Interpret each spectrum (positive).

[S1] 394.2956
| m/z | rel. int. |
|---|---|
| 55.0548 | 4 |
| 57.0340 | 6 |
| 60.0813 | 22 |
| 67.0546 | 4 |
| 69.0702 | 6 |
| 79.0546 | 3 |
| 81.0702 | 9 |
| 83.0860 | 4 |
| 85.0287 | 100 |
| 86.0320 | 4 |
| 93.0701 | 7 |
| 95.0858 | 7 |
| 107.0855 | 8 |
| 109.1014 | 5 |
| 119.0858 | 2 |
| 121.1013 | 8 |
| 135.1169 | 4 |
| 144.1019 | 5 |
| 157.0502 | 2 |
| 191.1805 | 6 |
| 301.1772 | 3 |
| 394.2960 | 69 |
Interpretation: Composition C23H40NO4+; not identified further. Likely class: Fatty Acyls. RT 5.0 min.
Peak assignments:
  394.2960 = precursor
  191.1805 = C14H23+
  144.1019 = C7H14NO2+
  135.1169 = C10H15+
  121.1013 = C9H13+
  109.1014 = C8H13+
  107.0855 = C8H11+
  95.0858 = C7H11+
  93.0701 = C7H9+
  85.0287 = C4H5O2+
  81.0702 = C6H9+
  69.0702 = C5H9+
  67.0546 = C5H7+
  60.0813 = C3H10N+
  57.0340 = C3H5O+

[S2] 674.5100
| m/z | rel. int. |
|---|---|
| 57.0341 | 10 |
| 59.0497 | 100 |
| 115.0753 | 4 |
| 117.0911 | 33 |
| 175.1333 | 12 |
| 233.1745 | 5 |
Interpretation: [M+NH4]+ of C33H68O12: PPG (11), CC(O)COC(C)COC(C)COC(C)COC(C)COC(C)COC(C)COC(C)COC(C)COC(C)COC(C)CO. Likely class: Organooxygen compounds. RT 4.7 min.
Ranked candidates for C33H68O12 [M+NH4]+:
  94% PPG (11), CC(O)COC(C)COC(C)COC(C)COC(C)COC(C)COC(C)COC(C)COC(C)COC(C)COC(C)CO
  6% something else
Peak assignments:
  233.1745 = C12H25O4+
  175.1333 = C9H19O3+
  117.0911 = C6H13O2+
  115.0753 = C6H11O2+
  59.0497 = C3H7O+
  57.0341 = C3H5O+

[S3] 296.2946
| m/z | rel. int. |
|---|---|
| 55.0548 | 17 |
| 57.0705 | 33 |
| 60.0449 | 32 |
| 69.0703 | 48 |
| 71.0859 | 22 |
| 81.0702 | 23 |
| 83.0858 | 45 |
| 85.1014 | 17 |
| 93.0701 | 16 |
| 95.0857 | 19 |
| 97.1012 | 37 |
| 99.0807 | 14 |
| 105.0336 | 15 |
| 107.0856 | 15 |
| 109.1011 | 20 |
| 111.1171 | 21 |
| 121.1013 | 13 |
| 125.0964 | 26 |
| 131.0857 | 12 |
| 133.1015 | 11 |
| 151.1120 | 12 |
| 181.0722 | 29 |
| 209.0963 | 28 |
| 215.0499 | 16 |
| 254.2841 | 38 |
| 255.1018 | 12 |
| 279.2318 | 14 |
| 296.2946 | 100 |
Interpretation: Composition C19H38NO+; not identified further. RT 5.2 min.
Peak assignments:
  296.2946 = precursor
  254.2841 = C17H36N+
  151.1120 = C10H15O+
  133.1015 = C10H13+
  125.0964 = C8H13O+
  121.1013 = C9H13+
  111.1171 = C8H15+
  109.1011 = C8H13+
  107.0856 = C8H11+
  99.0807 = C6H11O+
  97.1012 = C7H13+
  95.0857 = C7H11+
  93.0701 = C7H9+
  85.1014 = C6H13+
  83.0858 = C6H11+
  81.0702 = C6H9+
  71.0859 = C5H11+
  69.0703 = C5H9+
  60.0449 = C2H6NO+
  57.0705 = C4H9+
  55.0548 = C4H7+

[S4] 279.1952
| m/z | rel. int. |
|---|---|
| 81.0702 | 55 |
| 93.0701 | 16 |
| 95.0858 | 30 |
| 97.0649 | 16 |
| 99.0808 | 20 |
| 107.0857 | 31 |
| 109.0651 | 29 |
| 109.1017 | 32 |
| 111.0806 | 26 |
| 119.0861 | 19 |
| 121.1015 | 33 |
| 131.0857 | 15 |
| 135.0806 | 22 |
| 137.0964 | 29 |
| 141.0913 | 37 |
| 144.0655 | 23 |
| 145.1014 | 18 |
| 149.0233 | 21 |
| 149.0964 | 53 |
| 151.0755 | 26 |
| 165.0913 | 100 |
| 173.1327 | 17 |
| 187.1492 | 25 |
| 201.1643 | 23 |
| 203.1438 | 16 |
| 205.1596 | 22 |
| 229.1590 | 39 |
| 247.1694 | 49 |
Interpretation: Composition C17H27O3+; not identified further. RT 5.0 min.
Peak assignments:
  247.1694 = C16H23O2+
  229.1590 = C16H21O+
  205.1596 = C14H21O+
  203.1438 = C14H19O+
  201.1643 = C15H21+
  187.1492 = C14H19+
  173.1327 = C13H17+
  165.0913 = C10H13O2+
  151.0755 = C9H11O2+
  149.0964 = C10H13O+
  145.1014 = C11H13+
  141.0913 = C8H13O2+
  137.0964 = C9H13O+
  135.0806 = C9H11O+
  131.0857 = C10H11+
  121.1015 = C9H13+
  119.0861 = C9H11+
  111.0806 = C7H11O+
  109.1017 = C8H13+
  109.0651 = C7H9O+
  107.0857 = C8H11+
  99.0808 = C6H11O+
  97.0649 = C6H9O+
  95.0858 = C7H11+
  93.0701 = C7H9+
  81.0702 = C6H9+

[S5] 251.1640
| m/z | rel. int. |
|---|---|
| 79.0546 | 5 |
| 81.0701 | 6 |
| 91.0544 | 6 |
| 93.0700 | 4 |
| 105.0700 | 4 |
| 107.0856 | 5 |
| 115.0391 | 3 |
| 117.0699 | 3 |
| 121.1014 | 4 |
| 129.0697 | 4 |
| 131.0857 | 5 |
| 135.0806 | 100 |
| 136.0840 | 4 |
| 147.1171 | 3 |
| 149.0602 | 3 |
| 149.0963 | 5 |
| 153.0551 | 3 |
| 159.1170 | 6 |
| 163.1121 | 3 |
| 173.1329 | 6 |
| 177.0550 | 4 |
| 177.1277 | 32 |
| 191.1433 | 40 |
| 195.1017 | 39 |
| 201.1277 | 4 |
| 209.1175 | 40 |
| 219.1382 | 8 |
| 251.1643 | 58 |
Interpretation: Likely formula C15H22O3 ([M+H]+, ion C15H23O3+). RT 4.8 min.
Peak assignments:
  251.1643 = precursor
  219.1382 = C14H19O2+
  209.1175 = C12H17O3+
  201.1277 = C14H17O+
  195.1017 = C11H15O3+
  191.1433 = C13H19O+
  177.1277 = C12H17O+
  173.1329 = C13H17+
  159.1170 = C12H15+
  149.0963 = C10H13O+
  135.0806 = C9H11O+
  131.0857 = C10H11+
  107.0856 = C8H11+
  91.0544 = C7H7+
  81.0701 = C6H9+
  79.0546 = C6H7+

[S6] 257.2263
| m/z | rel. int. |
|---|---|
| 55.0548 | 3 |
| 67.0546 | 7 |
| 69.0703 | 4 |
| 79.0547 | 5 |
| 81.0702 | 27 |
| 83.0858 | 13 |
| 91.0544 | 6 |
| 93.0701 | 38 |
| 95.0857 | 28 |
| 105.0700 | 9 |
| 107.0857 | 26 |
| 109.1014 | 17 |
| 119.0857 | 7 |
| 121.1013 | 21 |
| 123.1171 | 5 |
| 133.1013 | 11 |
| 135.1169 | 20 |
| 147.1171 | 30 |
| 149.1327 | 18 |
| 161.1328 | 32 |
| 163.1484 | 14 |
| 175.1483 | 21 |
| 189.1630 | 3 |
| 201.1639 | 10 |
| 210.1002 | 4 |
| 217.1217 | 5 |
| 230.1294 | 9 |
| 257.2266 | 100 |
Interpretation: Composition C19H29+; not identified further. Likely class: Steroids and steroid derivatives. RT 5.0 min.
Ranked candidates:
  8% Androstane-3,17-diol, CC12CCC3C(CCC4CC(O)CCC43C)C1CCC2O as [M+H-2H2O]+
  8% CC12CCCC1C1CC=C3CC(O)CCC3(C)C1CC2 as [M+H-H2O]+
  8% CC12CCCC=C1CCC1C2CCC2(C)C(O)CCC12 as [M+H-H2O]+
  76% something else
Peak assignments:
  257.2266 = precursor
  201.1639 = C15H21+
  189.1630 = C14H21+
  175.1483 = C13H19+
  163.1484 = C12H19+
  161.1328 = C12H17+
  149.1327 = C11H17+
  147.1171 = C11H15+
  135.1169 = C10H15+
  133.1013 = C10H13+
  123.1171 = C9H15+
  121.1013 = C9H13+
  119.0857 = C9H11+
  109.1014 = C8H13+
  107.0857 = C8H11+
  105.0700 = C8H9+
  95.0857 = C7H11+
  93.0701 = C7H9+
  91.0544 = C7H7+
  83.0858 = C6H11+
  81.0702 = C6H9+
  79.0547 = C6H7+
  69.0703 = C5H9+
  67.0546 = C5H7+
  55.0548 = C4H7+

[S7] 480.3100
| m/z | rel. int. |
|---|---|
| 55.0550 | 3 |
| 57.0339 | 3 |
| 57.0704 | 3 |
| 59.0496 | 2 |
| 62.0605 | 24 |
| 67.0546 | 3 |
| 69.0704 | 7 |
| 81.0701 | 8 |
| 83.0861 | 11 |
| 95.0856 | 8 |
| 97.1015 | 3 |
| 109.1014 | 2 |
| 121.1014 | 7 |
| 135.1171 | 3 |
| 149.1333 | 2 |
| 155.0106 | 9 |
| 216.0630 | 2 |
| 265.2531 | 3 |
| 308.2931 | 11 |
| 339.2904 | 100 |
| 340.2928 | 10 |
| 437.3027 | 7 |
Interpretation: Fragments are those of a lysophosphatidylethanolamine. Mass fits LPE 18:1, C23H46NO7P, as [M+H]+. Double-bond position and branching are not determined. RT 5.2 min.
Peak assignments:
  437.3027 = C22H46O6P+
  339.2904 = C21H39O3+
  308.2931 = C20H38NO+
  155.0106 = C3H8O5P+
  121.1014 = C9H13+
  95.0856 = C7H11+
  83.0861 = C6H11+
  81.0701 = C6H9+
  69.0704 = C5H9+
  62.0605 = C2H8NO+

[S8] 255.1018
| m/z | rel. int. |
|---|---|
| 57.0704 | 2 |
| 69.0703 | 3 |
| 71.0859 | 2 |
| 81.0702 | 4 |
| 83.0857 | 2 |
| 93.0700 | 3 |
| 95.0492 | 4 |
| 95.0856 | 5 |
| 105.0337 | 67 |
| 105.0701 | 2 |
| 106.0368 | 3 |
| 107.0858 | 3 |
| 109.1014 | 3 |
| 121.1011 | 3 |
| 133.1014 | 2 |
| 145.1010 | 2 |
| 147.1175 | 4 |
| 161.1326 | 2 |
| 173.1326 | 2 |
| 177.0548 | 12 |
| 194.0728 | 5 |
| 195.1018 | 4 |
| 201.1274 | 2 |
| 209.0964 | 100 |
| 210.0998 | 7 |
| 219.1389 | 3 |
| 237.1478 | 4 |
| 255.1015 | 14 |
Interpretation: Level 3: C16H14O3 | [M+H]+ | Ketoprofen or isomer | CC(C(=O)O)c1cccc(C(=O)c2ccccc2)c1. (Benzene and substituted derivatives). RT 5.1 min.
Peak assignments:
  255.1015 = precursor
  209.0964 = C15H13O+
  177.0548 = C10H9O3+
  105.0337 = C7H5O+

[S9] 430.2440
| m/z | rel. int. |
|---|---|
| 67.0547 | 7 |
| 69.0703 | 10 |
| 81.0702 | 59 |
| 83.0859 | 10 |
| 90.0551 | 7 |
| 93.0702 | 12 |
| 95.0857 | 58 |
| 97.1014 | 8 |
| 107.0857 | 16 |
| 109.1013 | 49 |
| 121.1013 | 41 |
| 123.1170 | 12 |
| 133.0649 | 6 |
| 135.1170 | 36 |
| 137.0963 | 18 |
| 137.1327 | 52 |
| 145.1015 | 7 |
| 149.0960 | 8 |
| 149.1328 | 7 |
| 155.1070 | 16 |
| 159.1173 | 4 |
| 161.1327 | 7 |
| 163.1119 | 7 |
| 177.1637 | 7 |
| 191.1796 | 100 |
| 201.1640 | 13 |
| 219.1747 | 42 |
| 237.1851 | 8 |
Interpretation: Likely formula C21H32O8 ([M+NH4]+, ion C21H36NO8+). RT 4.8 min.
Peak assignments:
  237.1851 = C15H25O2+
  219.1747 = C15H23O+
  201.1640 = C15H21+
  191.1796 = C14H23+
  177.1637 = C13H21+
  163.1119 = C11H15O+
  161.1327 = C12H17+
  159.1173 = C12H15+
  155.1070 = C9H15O2+
  149.1328 = C11H17+
  149.0960 = C10H13O+
  145.1015 = C11H13+
  137.1327 = C10H17+
  137.0963 = C9H13O+
  135.1170 = C10H15+
  133.0649 = C9H9O+
  123.1170 = C9H15+
  121.1013 = C9H13+
  109.1013 = C8H13+
  107.0857 = C8H11+
  97.1014 = C7H13+
  95.0857 = C7H11+
  93.0702 = C7H9+
  83.0859 = C6H11+
  81.0702 = C6H9+
  69.0703 = C5H9+
  67.0547 = C5H7+

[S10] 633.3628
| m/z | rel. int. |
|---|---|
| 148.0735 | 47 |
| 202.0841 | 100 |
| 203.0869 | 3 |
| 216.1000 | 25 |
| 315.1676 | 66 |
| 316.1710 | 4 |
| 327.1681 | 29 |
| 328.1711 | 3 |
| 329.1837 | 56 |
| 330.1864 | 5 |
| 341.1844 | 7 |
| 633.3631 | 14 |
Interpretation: No annotation. RT 4.8 min.

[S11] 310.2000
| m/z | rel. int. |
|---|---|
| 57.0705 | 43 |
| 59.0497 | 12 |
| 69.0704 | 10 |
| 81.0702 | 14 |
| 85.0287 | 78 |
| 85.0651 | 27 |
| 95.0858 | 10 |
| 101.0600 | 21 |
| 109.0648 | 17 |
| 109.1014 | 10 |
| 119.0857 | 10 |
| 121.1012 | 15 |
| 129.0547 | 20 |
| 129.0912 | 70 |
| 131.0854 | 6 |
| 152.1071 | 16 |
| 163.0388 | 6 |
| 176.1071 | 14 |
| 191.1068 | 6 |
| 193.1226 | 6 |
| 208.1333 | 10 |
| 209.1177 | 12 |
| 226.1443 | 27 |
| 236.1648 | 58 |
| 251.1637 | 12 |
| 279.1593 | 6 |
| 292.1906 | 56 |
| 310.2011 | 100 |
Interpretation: acylcarnitine; CAR 10:3; C17H27NO4; [M+H]+. The chain is known only by its carbons and double bonds. RT 4.7 min.
Peak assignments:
  310.2011 = precursor
  292.1906 = C17H26NO3+
  279.1593 = C16H23O4+
  251.1637 = C15H23O3+
  236.1648 = C14H22NO2+
  226.1443 = C12H20NO3+
  209.1177 = C12H17O3+
  208.1333 = C12H18NO2+
  193.1226 = C12H17O2+
  191.1068 = C12H15O2+
  176.1071 = C11H14NO+
  163.0388 = C9H7O3+
  152.1071 = C9H14NO+
  131.0854 = C10H11+
  129.0912 = C7H13O2+
  129.0547 = C6H9O3+
  121.1012 = C9H13+
  119.0857 = C9H11+
  109.1014 = C8H13+
  109.0648 = C7H9O+
  101.0600 = C5H9O2+
  95.0858 = C7H11+
  85.0651 = C5H9O+
  85.0287 = C4H5O2+
  81.0702 = C6H9+
  69.0704 = C5H9+
  59.0497 = C3H7O+
  57.0705 = C4H9+

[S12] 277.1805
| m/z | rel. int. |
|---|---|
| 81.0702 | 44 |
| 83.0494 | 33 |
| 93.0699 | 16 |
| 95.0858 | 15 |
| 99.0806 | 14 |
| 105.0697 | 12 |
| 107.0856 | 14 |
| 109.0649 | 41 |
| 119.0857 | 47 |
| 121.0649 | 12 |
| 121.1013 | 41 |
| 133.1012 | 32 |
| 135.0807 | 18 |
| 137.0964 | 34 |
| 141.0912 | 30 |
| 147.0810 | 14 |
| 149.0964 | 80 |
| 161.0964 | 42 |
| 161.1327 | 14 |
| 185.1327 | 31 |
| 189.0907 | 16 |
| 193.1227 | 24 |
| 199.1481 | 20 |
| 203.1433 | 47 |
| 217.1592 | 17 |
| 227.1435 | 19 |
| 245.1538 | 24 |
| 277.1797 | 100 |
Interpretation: Composition C17H25O3+; not identified further. RT 4.8 min.
Peak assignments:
  277.1797 = precursor
  245.1538 = C16H21O2+
  227.1435 = C16H19O+
  217.1592 = C15H21O+
  203.1433 = C14H19O+
  199.1481 = C15H19+
  193.1227 = C12H17O2+
  189.0907 = C12H13O2+
  185.1327 = C14H17+
  161.1327 = C12H17+
  161.0964 = C11H13O+
  149.0964 = C10H13O+
  147.0810 = C10H11O+
  141.0912 = C8H13O2+
  137.0964 = C9H13O+
  135.0807 = C9H11O+
  133.1012 = C10H13+
  121.1013 = C9H13+
  121.0649 = C8H9O+
  119.0857 = C9H11+
  109.0649 = C7H9O+
  107.0856 = C8H11+
  105.0697 = C8H9+
  99.0806 = C6H11O+
  95.0858 = C7H11+
  93.0699 = C7H9+
  83.0494 = C5H7O+
  81.0702 = C6H9+

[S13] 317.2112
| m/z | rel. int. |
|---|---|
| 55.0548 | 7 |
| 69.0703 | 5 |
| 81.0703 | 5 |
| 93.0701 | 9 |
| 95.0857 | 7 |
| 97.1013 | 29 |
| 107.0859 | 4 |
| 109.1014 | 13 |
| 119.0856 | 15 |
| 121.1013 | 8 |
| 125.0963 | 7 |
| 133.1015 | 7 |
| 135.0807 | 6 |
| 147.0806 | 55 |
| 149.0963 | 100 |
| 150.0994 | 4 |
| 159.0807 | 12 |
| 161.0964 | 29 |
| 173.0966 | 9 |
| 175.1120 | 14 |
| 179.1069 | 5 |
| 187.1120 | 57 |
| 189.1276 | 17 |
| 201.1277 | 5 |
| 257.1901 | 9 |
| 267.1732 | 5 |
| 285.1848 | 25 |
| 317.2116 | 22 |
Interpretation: Composition C20H29O3+; not identified further. RT 5.1 min.
Peak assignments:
  317.2116 = precursor
  285.1848 = C19H25O2+
  267.1732 = C19H23O+
  257.1901 = C18H25O+
  201.1277 = C14H17O+
  189.1276 = C13H17O+
  187.1120 = C13H15O+
  179.1069 = C11H15O2+
  175.1120 = C12H15O+
  173.0966 = C12H13O+
  161.0964 = C11H13O+
  159.0807 = C11H11O+
  149.0963 = C10H13O+
  147.0806 = C10H11O+
  135.0807 = C9H11O+
  133.1015 = C10H13+
  125.0963 = C8H13O+
  121.1013 = C9H13+
  119.0856 = C9H11+
  109.1014 = C8H13+
  97.1013 = C7H13+
  95.0857 = C7H11+
  93.0701 = C7H9+
  81.0703 = C6H9+
  69.0703 = C5H9+
  55.0548 = C4H7+

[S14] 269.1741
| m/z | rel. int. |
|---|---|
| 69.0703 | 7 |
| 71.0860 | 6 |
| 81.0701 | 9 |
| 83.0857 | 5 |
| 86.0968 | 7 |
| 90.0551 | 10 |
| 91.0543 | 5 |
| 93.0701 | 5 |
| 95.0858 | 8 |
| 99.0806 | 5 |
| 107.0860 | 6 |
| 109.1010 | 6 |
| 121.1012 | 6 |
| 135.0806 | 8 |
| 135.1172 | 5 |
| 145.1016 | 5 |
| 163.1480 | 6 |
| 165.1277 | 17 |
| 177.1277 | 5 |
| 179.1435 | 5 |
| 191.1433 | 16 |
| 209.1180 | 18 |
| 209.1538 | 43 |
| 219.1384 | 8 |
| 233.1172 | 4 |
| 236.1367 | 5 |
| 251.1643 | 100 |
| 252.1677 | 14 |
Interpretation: Ion formula probably C15H25O4+. RT 5.0 min.
Peak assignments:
  251.1643 = C15H23O3+
  219.1384 = C14H19O2+
  209.1538 = C13H21O2+
  209.1180 = C12H17O3+
  191.1433 = C13H19O+
  179.1435 = C12H19O+
  177.1277 = C12H17O+
  165.1277 = C11H17O+
  163.1480 = C12H19+
  145.1016 = C11H13+
  135.1172 = C10H15+
  135.0806 = C9H11O+
  121.1012 = C9H13+
  109.1010 = C8H13+
  107.0860 = C8H11+
  99.0806 = C6H11O+
  95.0858 = C7H11+
  93.0701 = C7H9+
  91.0543 = C7H7+
  83.0857 = C6H11+
  81.0701 = C6H9+
  71.0860 = C5H11+
  69.0703 = C5H9+

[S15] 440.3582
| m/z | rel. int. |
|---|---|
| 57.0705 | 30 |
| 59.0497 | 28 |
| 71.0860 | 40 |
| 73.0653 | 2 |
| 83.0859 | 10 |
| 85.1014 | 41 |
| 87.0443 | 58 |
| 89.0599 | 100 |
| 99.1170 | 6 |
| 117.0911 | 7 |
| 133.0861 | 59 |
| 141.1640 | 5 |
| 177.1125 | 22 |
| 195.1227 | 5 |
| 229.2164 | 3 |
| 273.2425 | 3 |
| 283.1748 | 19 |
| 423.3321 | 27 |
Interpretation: Likely formula C22H46O7 ([M+NH4]+, ion C22H50NO7+). Likely class: Organooxygen compounds. RT 5.1 min.
Ranked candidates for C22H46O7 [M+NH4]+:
  44% CCCCCCCCCCOCCOCCOCCOCCOCCOCCO
  7% CC(C)CCCCCCCOCCOCCOCCOCCOCCOCCO
  49% something else
Peak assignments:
  423.3321 = C22H47O7+
  283.1748 = C12H27O7+
  195.1227 = C8H19O5+
  177.1125 = C8H17O4+
  141.1640 = C10H21+
  133.0861 = C6H13O3+
  117.0911 = C6H13O2+
  99.1170 = C7H15+
  89.0599 = C4H9O2+
  87.0443 = C4H7O2+
  85.1014 = C6H13+
  83.0859 = C6H11+
  71.0860 = C5H11+
  59.0497 = C3H7O+
  57.0705 = C4H9+

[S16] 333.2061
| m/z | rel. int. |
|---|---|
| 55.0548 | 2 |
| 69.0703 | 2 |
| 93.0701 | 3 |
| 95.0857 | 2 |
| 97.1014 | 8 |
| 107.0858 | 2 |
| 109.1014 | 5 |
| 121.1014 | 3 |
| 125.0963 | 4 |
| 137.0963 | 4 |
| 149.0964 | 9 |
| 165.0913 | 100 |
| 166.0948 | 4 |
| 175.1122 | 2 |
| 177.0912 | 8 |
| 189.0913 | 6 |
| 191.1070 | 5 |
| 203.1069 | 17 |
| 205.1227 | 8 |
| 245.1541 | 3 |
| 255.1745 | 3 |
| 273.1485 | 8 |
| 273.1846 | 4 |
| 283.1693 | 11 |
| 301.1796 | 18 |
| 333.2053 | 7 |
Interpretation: Likely formula C20H28O4 ([M+H]+, ion C20H29O4+). RT 5.0 min.
Peak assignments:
  333.2053 = precursor
  301.1796 = C19H25O3+
  283.1693 = C19H23O2+
  273.1846 = C18H25O2+
  273.1485 = C17H21O3+
  205.1227 = C13H17O2+
  203.1069 = C13H15O2+
  191.1070 = C12H15O2+
  189.0913 = C12H13O2+
  177.0912 = C11H13O2+
  165.0913 = C10H13O2+
  149.0964 = C10H13O+
  137.0963 = C9H13O+
  125.0963 = C8H13O+
  109.1014 = C8H13+
  97.1014 = C7H13+

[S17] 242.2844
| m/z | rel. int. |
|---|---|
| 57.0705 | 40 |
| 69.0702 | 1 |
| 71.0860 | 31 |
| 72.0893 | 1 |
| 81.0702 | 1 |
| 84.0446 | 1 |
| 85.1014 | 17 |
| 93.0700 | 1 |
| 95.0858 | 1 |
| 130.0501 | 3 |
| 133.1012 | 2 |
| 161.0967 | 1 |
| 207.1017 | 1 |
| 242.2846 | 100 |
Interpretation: Composition C16H36N+; not identified further. Likely class: Organonitrogen compounds. RT 5.0 min.
Peak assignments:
  242.2846 = precursor
  85.1014 = C6H13+
  71.0860 = C5H11+
  57.0705 = C4H9+

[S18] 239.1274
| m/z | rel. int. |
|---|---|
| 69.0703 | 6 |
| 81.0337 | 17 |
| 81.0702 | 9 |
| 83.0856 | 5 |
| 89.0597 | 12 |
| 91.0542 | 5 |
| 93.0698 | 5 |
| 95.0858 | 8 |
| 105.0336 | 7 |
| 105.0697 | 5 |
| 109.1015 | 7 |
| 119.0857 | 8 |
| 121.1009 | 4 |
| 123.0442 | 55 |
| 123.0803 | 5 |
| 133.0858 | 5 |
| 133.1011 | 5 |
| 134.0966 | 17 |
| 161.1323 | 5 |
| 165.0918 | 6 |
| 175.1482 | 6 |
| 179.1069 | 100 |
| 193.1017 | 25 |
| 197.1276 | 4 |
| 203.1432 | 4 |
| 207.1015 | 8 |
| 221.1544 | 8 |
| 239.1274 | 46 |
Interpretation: Likely formula C13H18O4 ([M+H]+, ion C13H19O4+). RT 4.7 min.
Peak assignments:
  239.1274 = precursor
  207.1015 = C12H15O3+
  179.1069 = C11H15O2+
  165.0918 = C10H13O2+
  161.1323 = C12H17+
  133.1011 = C10H13+
  133.0858 = C6H13O3+
  123.0803 = C8H11O+
  123.0442 = C7H7O2+
  121.1009 = C9H13+
  119.0857 = C9H11+
  109.1015 = C8H13+
  105.0697 = C8H9+
  105.0336 = C7H5O+
  95.0858 = C7H11+
  93.0698 = C7H9+
  91.0542 = C7H7+
  89.0597 = C4H9O2+
  83.0856 = C6H11+
  81.0702 = C6H9+
  81.0337 = C5H5O+
  69.0703 = C5H9+

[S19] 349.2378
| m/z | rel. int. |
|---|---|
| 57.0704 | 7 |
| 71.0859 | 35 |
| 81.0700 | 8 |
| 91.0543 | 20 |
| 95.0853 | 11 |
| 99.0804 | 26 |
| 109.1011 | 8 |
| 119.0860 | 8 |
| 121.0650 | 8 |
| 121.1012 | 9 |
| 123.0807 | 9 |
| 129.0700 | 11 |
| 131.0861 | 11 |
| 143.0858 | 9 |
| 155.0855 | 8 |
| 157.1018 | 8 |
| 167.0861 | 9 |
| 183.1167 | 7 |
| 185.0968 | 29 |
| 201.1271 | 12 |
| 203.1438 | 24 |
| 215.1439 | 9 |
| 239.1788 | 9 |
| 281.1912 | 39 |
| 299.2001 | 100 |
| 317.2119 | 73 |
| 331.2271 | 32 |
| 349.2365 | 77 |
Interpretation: Likely formula C21H32O4 ([M+H]+, ion C21H33O4+). RT 5.0 min.
Peak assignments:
  349.2365 = precursor
  331.2271 = C21H31O3+
  317.2119 = C20H29O3+
  299.2001 = C20H27O2+
  281.1912 = C20H25O+
  239.1788 = C18H23+
  215.1439 = C15H19O+
  203.1438 = C14H19O+
  201.1271 = C14H17O+
  185.0968 = C13H13O+
  183.1167 = C14H15+
  167.0861 = C13H11+
  157.1018 = C12H13+
  155.0855 = C12H11+
  143.0858 = C11H11+
  131.0861 = C10H11+
  129.0700 = C10H9+
  123.0807 = C8H11O+
  121.1012 = C9H13+
  121.0650 = C8H9O+
  119.0860 = C9H11+
  109.1011 = C8H13+
  99.0804 = C6H11O+
  95.0853 = C7H11+
  91.0543 = C7H7+
  81.0700 = C6H9+
  71.0859 = C5H11+
  57.0704 = C4H9+

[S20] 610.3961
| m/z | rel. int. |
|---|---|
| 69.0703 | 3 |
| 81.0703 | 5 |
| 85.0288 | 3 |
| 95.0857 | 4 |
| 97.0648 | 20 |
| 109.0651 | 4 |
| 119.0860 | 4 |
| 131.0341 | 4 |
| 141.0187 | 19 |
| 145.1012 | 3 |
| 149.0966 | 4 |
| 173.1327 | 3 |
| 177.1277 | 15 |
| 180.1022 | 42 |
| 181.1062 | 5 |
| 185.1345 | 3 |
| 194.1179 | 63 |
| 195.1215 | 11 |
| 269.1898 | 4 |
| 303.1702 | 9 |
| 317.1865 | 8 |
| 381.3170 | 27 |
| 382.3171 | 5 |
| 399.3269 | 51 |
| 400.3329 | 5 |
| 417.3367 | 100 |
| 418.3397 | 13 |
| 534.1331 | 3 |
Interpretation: Composition C33H56NO9+; not identified further. Likely class: Steroids and steroid derivatives. RT 4.7 min.
Peak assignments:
  417.3367 = C27H45O3+
  399.3269 = C27H43O2+
  381.3170 = C27H41O+
  194.1179 = C11H16NO2+
  180.1022 = C10H14NO2+
  177.1277 = C12H17O+
  149.0966 = C10H13O+
  141.0187 = C6H5O4+
  97.0648 = C6H9O+
  81.0703 = C6H9+

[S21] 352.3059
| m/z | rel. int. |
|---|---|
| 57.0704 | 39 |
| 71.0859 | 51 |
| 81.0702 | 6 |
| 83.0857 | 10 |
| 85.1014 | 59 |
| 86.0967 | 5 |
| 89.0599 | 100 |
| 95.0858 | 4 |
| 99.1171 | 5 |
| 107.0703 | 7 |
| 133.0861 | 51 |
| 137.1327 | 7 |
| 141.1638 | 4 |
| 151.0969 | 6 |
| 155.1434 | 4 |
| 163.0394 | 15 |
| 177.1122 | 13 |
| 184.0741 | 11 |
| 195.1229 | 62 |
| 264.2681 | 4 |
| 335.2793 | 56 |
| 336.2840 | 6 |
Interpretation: Likely formula C18H38O5 ([M+NH4]+, ion C18H42NO5+). Likely class: Organooxygen compounds. RT 5.1 min.
Ranked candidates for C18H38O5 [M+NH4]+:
  37% 2-[2-[2-(2-decoxyethoxy)ethoxy]ethoxy]ethanol, CCCCCCCCCCOCCOCCOCCOCCO
  5% 2-[2-[2-[2-(8-methylnonoxy)ethoxy]ethoxy]ethoxy]ethanol, CC(C)CCCCCCCOCCOCCOCCOCCO
  58% something else
Peak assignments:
  335.2793 = C18H39O5+
  195.1229 = C8H19O5+
  151.0969 = C6H15O4+
  141.1638 = C10H21+
  137.1327 = C10H17+
  107.0703 = C4H11O3+
  99.1171 = C7H15+
  85.1014 = C6H13+
  83.0857 = C6H11+
  81.0702 = C6H9+
  71.0859 = C5H11+
  57.0704 = C4H9+

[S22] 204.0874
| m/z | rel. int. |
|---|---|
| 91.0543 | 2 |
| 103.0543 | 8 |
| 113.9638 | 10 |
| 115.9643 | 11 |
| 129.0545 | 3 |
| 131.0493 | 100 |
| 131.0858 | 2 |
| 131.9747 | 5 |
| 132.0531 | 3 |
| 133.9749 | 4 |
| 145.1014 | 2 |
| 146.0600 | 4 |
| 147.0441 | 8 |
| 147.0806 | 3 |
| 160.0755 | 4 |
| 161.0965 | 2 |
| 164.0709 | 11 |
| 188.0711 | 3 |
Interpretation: Unassigned. RT 5.3 min.

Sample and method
Source: Homo sapiens
MS platform: Q Exactive
Extract: methanol
Material: urine
Method: C18 positive ESI, Q Exactive
Clinical group: healthy
Dataset: Amerindians UrbanizationGradient
